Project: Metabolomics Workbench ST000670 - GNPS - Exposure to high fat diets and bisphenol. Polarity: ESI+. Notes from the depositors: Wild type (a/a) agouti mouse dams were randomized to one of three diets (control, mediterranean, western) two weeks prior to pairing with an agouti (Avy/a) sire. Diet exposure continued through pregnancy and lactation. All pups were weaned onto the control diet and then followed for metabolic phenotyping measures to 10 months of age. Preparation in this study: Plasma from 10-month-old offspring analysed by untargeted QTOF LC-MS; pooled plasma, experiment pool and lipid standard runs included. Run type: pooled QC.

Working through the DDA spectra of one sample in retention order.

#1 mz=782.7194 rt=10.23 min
184.0734 5 | 481.4241 5 "C30H57O4+" | 495.4403 10 "C31H59O4+" | 509.4563 43 "C32H61O4+" | 523.4714 29 "C33H63O4+" | 537.4872 33 "C34H65O4+"
551.5002 5 | 565.5164 8 "C36H69O4+" | 579.5345 1 | 782.7212 100 "C48H96NO6+ precursor"
ID: [M+NH4]+ of TG 45:0, C48H92O6 (rule-based lipid annotation).

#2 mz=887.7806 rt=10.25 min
59.0625 5 | 263.2359 5 "C18H31O+" | 573.4839 30 "C32H65N2O6+" | 575.4985 100 "C32H67N2O6+" | 577.5139 11 "C32H69N2O6+" | 599.4990 66 "C34H67N2O6+"
601.5129 27 "C34H69N2O6+" | 855.7360 9 | 887.7761 59 "C55H103N2O6+ precursor"
ID: The ion is C55H103N2O6+. Another ion of the same compound would help confirm this.

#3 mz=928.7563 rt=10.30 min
74.0982 11 | 339.2881 12 | 575.5009 84 | 577.5172 92 | 599.4979 8 "C37H68NaO4+" | 601.5185 100
603.5345 50 | 621.4837 11 | 623.5007 55 "C39H68NaO4+" | 625.5181 56 "C39H70NaO4+" | 627.5316 9 | 649.5170 54
893.8487 12 | 905.7567 28 | 910.8531 9 | 911.7639 9 | 911.8547 11 | 922.7820 75
ID: The ion is C55H103NNaO8+. Another ion of the same compound would help confirm this.

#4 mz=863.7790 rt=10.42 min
239.2372 4 | 549.4849 35 | 550.4885 56 | 551.5015 27 "C35H67O4+" | 552.5048 45 | 575.5018 57
576.5045 100 | 577.5168 21 | 578.5197 39 | 603.5317 9 | 604.5370 21 | 863.7728 31 "C53H103N2O6+ precursor"
ID: The ion is C53H103N2O6+. Another ion of the same compound would help confirm this.

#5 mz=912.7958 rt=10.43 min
589.5182 5 "C38H69O4+" | 599.5015 7 "C39H67O4+" | 601.5155 3 | 608.8566 7 | 609.8635 8 | 610.8712 6
611.8788 4 | 612.8824 3 | 613.5172 7 "C40H69O4+" | 615.5324 14 "C40H71O4+" | 617.5477 3 "C40H73O4+" | 625.5172 4 "C41H69O4+"
627.5330 3 "C41H71O4+" | 894.8595 15 | 895.7695 11 | 906.7536 24 | 906.8389 6 | 912.7975 100 "C58H106NO6+ precursor"
ID: [M+NH4]+ of TG 55:5, C58H102O6 (rule-based lipid annotation). Sum composition; the individual chains are not resolved.

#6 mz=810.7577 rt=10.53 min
147.1172 4 | 161.1318 4 "C12H17+" | 184.0724 5 | 243.2103 4 | 287.2714 4 | 369.3514 100 "C27H45+"
509.4527 3 | 523.4720 6 "C33H63O4+" | 537.4846 27 | 551.4995 12 | 565.5164 6 "C36H69O4+" | 714.6130 4
810.7510 52 "C50H100NO6+ precursor"
ID: Ion formula probably C50H100NO6+.

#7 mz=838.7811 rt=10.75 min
147.1160 2 | 161.1322 2 | 259.2409 2 | 369.3500 14 "C27H45+" | 370.3538 32 | 371.3575 23
537.4846 16 | 551.4993 25 | 565.5156 51 | 579.5312 13 | 593.5482 3 "C38H73O4+" | 668.6218 2 "C41H82NO5+"
838.7805 100 "C52H104NO6+ precursor"
ID: triacylglycerol; TG 49:0; C52H100O6; [M+NH4]+. Sum composition; the individual chains are not resolved.

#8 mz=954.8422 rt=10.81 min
315.2667 1 "C22H35O+" | 577.5163 3 "C37H69O4+" | 589.5173 2 "C38H69O4+" | 591.5320 8 "C38H71O4+" | 597.4849 1 "C39H65O4+" | 603.5315 6 "C39H71O4+"
605.5472 10 "C39H73O4+" | 617.5477 2 "C40H73O4+" | 627.5295 1 | 631.5617 2 | 653.5464 10 | 655.5626 11 "C43H75O4+"
657.5769 3 | 659.5934 2 | 681.5764 3 | 890.8130 4 "C56H108NO6+ loss of C5H4" | 937.8168 11 "C61H109O6+ loss of NH3" | 954.8435 100 "C61H112NO6+ precursor"
ID: The ion is C61H112NO6+. Class: Glycerolipids.
